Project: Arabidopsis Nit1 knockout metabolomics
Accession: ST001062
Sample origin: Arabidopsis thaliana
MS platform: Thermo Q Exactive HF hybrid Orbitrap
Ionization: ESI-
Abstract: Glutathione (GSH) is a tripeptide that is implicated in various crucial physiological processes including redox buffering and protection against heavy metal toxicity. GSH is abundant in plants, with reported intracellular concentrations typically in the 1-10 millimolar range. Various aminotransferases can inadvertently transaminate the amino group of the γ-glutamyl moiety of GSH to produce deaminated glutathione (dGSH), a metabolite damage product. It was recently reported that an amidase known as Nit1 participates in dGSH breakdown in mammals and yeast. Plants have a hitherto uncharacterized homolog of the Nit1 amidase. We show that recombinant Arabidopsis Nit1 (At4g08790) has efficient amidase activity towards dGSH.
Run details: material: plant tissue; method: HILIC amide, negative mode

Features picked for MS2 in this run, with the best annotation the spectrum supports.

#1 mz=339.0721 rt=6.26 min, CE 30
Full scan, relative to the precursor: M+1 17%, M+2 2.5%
223.061 (100, C11H11O5-), 208.038 (5), 179.071 (5, C10H11O3-), 164.047 (34), 149.024 (9, C8H5O3-), 147.044 (3, C9H7O2-), 133.013 (5, C4H5O5-), 115.003 (8, C4H3O4-), 71.013 (18, C3H3O2-)
Which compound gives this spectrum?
Level 2: Sinapoyl malate | C15H16O9 | [M-H]- | COc1cc(C=CC(=O)OC(CC(=O)O)C(=O)O)cc(OC)c1O

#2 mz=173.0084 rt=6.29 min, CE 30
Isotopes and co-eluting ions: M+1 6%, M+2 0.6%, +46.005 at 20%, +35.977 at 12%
173.009 (11, C6H5O6- precursor), 142.998 (96, C5H3O5- loss of CH2O), 129.018 (7, C5H5O4- loss of CO2), 124.987 (13), 115.002 (5, C4H3O4- loss of C2H2O2), 112.987 (100, C4HO4- loss of C2H4O2), 111.008 (14, C5H3O3- loss of CH2O3), 99.008 (31, C4H3O3- loss of C2H2O3), 87.008 (5, C3H3O3- loss of C3H2O3), 83.013 (15, C4H3O2- loss of C2H2O4), 73.028 (7, C3H5O2- loss of C3O4), 71.013 (73, C3H3O2-), 68.997 (5, C3HO2-), 59.012 (9, C2H3O2- acetate or sugar cross-ring ion), 55.018 (4, C3H3O-)
Best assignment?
Neutral formula C6H6O6 ([M-H]-); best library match Dehydroascorbic acid, SMILES O=C1OC(C(O)CO)C(=O)C1=O. Stereochemistry is not determined.

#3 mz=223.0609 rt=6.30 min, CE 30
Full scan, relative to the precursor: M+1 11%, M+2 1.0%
223.061 (49, C11H11O5- precursor), 208.037 (48), 193.014 (11, C9H5O5- loss of C2H6), 179.071 (11, C10H11O3- loss of CO2), 179.035 (2), 169.050 (3, C8H9O4- loss of C3H2O), 164.047 (100), 163.039 (4, C9H7O3- coumarate), 152.010 (5), 149.023 (77, C8H5O3- loss of C3H6O2), 147.044 (8), 135.044 (14, C8H7O2- loss of C3H4O3), 121.029 (2)
What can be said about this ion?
[M-H]- of Sinapic acid (C11H12O5); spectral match. COc1cc(C=CC(=O)O)cc(OC)c1O Possibly an in-source product of 1.

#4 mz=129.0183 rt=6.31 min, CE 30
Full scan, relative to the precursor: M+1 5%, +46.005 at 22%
85.028 (16, C4H5O2- loss of CO2), 78.986 (10), 75.879 (12), 67.018 (100, C4H3O- loss of CH2O3), 57.033 (50, C3H5O- loss of C2O3), 55.018 (12, C3H3O- loss of C2H2O3)
What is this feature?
The ion is C5H5O4-.

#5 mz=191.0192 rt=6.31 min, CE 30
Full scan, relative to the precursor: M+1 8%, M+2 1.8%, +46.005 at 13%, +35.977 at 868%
191.019 (11, C6H7O7- precursor), 162.892 (2), 146.938 (3), 142.997 (4, C5H3O5- loss of CH4O2), 129.018 (53, C5H5O4- loss of CH2O3), 112.987 (100, C4HO4- loss of C2H6O3), 111.008 (48, C5H3O3- loss of CH4O4), 102.948 (32), 101.023 (3), 99.008 (36, C4H3O3- loss of C2H4O4), 88.978 (2), 87.008 (24, C3H3O3-), 85.028 (26, C4H5O2-), 83.012 (9, C4H3O2-), 73.028 (3), 72.992 (5, C2HO3-), 71.013 (41, C3H3O2-), 59.013 (14, C2H3O2-), 57.033 (28, C3H5O-)
What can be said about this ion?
The ion is C6H7O7-.

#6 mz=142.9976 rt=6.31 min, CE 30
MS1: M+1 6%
142.998 (100, C5H3O5- precursor), 140.982 (6), 124.987 (38), 112.987 (15, C4HO4- loss of CH2O), 96.992 (6, C4HO3- loss of CH2O2), 72.046 (4), 71.013 (29, C3H3O2- loss of C2O3), 53.002 (14, C3HO- loss of C2H2O4)
What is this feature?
The ion is C5H3O5-.

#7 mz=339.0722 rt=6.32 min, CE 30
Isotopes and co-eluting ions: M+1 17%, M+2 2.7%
223.061 (100, C11H11O5-), 213.916 (3), 208.037 (7), 179.071 (5, C10H11O3-), 164.047 (46), 149.023 (13, C8H5O3-), 147.044 (3, C9H7O2-), 133.013 (7, C4H5O5-), 115.003 (9, C4H3O4-), 71.013 (21, C3H3O2-)
What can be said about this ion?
Putatively Sinapoyl malate (C15H16O9, [M-H]-): COc1cc(C=CC(=O)OC(CC(=O)O)C(=O)O)cc(OC)c1O

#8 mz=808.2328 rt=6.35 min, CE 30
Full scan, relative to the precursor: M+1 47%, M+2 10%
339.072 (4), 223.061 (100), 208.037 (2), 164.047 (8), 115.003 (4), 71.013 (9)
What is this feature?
No annotation.

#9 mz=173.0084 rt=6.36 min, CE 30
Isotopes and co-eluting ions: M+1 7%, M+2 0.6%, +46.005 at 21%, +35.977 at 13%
173.008 (11, C6H5O6- precursor), 142.998 (94, C5H3O5- loss of CH2O), 129.018 (4, C5H5O4- loss of CO2), 124.987 (14), 115.003 (5, C4H3O4- loss of C2H2O2), 112.987 (100, C4HO4- loss of C2H4O2), 111.008 (14, C5H3O3- loss of CH2O3), 99.008 (33, C4H3O3- loss of C2H2O3), 87.008 (3, C3H3O3- loss of C3H2O3), 83.013 (15, C4H3O2- loss of C2H2O4), 73.028 (6, C3H5O2- loss of C3O4), 72.992 (3, C2HO3-), 71.013 (82, C3H3O2-), 68.997 (5, C3HO2-), 59.013 (11, C2H3O2- acetate or sugar cross-ring ion), 57.033 (4, C3H5O-), 55.018 (4, C3H3O-)
Which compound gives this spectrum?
C6H6O6, seen as [M-H]-. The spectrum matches Dehydroascorbic acid, O=C1OC(C(O)CO)C(=O)C1=O (MSI level 2).

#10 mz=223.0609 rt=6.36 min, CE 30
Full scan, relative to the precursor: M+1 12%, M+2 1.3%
223.061 (47, C11H11O5- precursor), 208.037 (50), 193.014 (10, C9H5O5- loss of C2H6), 179.071 (10, C10H11O3- loss of CO2), 179.034 (2), 169.050 (2, C8H9O4- loss of C3H2O), 164.047 (100), 163.039 (4, C9H7O3- coumarate), 152.011 (6), 149.024 (71, C8H5O3- loss of C3H6O2), 147.044 (8), 135.044 (18, C8H7O2- loss of C3H4O3), 121.028 (2)
What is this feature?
[M-H]- of Sinapic acid (C11H12O5); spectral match. COc1cc(C=CC(=O)O)cc(OC)c1O. (Phenylpropanoids and polyketides > Cinnamic acids and derivatives) May be an in-source fragment of 7.

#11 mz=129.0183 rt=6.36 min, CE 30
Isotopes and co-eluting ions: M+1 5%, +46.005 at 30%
85.028 (17, C4H5O2- loss of CO2), 67.018 (100, C4H3O- loss of CH2O3), 57.033 (65, C3H5O- loss of C2O3)
Annotation?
The ion is C5H5O4-.

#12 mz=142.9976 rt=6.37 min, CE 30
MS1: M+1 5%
142.998 (100, C5H3O5- precursor), 140.982 (6), 124.987 (28), 112.987 (13, C4HO4- loss of CH2O), 96.992 (5, C4HO3- loss of CH2O2), 87.007 (6, C3H3O3- loss of C2O2), 71.013 (30, C3H3O2- loss of C2O3), 53.002 (6, C3HO- loss of C2H2O4)
Identity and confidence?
The ion is C5H3O5-.

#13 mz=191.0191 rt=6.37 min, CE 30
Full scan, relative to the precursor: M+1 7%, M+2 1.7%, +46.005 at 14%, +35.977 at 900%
191.020 (3, C6H7O7- precursor), 147.029 (9, C5H7O5- loss of CO2), 146.938 (8), 142.998 (4, C5H3O5- loss of CH4O2), 130.980 (3), 129.018 (48, C5H5O4- loss of CH2O3), 115.003 (2), 112.987 (100, C4HO4- loss of C2H6O3), 111.008 (40, C5H3O3- loss of CH4O4), 102.948 (30), 101.023 (8, C4H5O3- loss of C2H2O4), 99.008 (38, C4H3O3- loss of C2H4O4), 87.007 (21, C3H3O3-), 85.028 (24, C4H5O2-), 83.013 (11, C4H3O2-), 75.007 (3), 73.028 (4), 72.992 (10, C2HO3-), 71.013 (40, C3H3O2-), 67.018 (4), 59.013 (18, C2H3O2-), 58.958 (2), 57.033 (29, C3H5O-)
Best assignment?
The ion is C6H7O7-.

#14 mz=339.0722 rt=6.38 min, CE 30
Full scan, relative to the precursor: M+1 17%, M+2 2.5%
223.061 (100, C11H11O5-), 208.037 (5), 179.070 (5, C10H11O3-), 164.047 (34), 149.023 (8, C8H5O3-), 147.044 (2, C9H7O2-), 133.013 (7, C4H5O5-), 115.003 (8, C4H3O4-), 71.013 (17, C3H3O2-)
What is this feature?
Neutral formula C15H16O9 ([M-H]-); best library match Sinapoyl malate, SMILES COc1cc(C=CC(=O)OC(CC(=O)O)C(=O)O)cc(OC)c1O.

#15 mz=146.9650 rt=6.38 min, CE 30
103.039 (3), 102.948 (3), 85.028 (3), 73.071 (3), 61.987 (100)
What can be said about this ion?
Not annotated.

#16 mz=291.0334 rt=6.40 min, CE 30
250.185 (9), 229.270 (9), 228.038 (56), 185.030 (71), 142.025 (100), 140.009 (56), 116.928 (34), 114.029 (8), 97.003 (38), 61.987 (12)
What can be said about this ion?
No confident match or formula.

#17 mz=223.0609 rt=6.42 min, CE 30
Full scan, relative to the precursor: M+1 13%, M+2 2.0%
223.061 (56, C11H11O5- precursor), 208.037 (50), 193.014 (8, C9H5O5- loss of C2H6), 179.071 (11, C10H11O3- loss of CO2), 179.035 (3), 169.050 (3, C8H9O4- loss of C3H2O), 164.047 (100), 163.039 (3, C9H7O3- coumarate), 152.010 (5), 149.023 (63, C8H5O3- loss of C3H6O2), 147.044 (9), 135.044 (19, C8H7O2- loss of C3H4O3)
Best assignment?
[M-H]-, C11H12O5, COc1cc(C=CC(=O)O)cc(OC)c1O, Sinapic acid [level 2] Isomers are not excluded. Possibly an in-source product of 14.

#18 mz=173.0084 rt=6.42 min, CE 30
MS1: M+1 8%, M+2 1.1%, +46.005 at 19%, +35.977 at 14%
173.009 (11, C6H5O6- precursor), 142.998 (95, C5H3O5- loss of CH2O), 129.018 (4, C5H5O4- loss of CO2), 124.987 (12), 115.003 (4, C4H3O4- loss of C2H2O2), 112.987 (100, C4HO4- loss of C2H4O2), 111.008 (11, C5H3O3- loss of CH2O3), 99.008 (30, C4H3O3- loss of C2H2O3), 87.007 (4, C3H3O3- loss of C3H2O3), 83.013 (13, C4H3O2- loss of C2H2O4), 73.028 (5, C3H5O2- loss of C3O4), 71.013 (66, C3H3O2-), 68.997 (3, C3HO2-), 59.013 (9, C2H3O2- acetate or sugar cross-ring ion), 57.033 (3, C3H5O-), 55.018 (3, C3H3O-)
Annotation?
Putatively Dehydroascorbic acid (C6H6O6, [M-H]-): O=C1OC(C(O)CO)C(=O)C1=O. Belongs to Organoheterocyclic compounds > Lactones.

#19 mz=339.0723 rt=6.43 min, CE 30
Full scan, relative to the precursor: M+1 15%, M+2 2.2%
223.097 (12), 223.061 (100, C11H11O5-), 208.037 (5), 179.107 (42), 179.071 (6, C10H11O3-), 164.047 (41), 149.023 (11, C8H5O3-), 147.044 (2, C9H7O2-), 135.117 (8), 133.013 (18, C4H5O5-), 115.003 (20, C4H3O4-), 71.013 (26, C3H3O2-)
Which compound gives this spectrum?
Formula C15H16O9, ion [M-H]-. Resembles Sinapoyl malate (COc1cc(C=CC(=O)OC(CC(=O)O)C(=O)O)cc(OC)c1O) but not peak for peak; possibly an isomer. Class: Phenylpropanoids and polyketides / Cinnamic acids and derivatives.

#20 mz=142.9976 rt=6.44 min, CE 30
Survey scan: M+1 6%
142.998 (100, C5H3O5- precursor), 140.982 (6), 124.987 (35), 112.987 (19, C4HO4- loss of CH2O), 96.992 (5, C4HO3- loss of CH2O2), 71.013 (24, C3H3O2- loss of C2O3), 53.002 (7, C3HO- loss of C2H2O4)
Which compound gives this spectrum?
The ion is C5H3O5-.
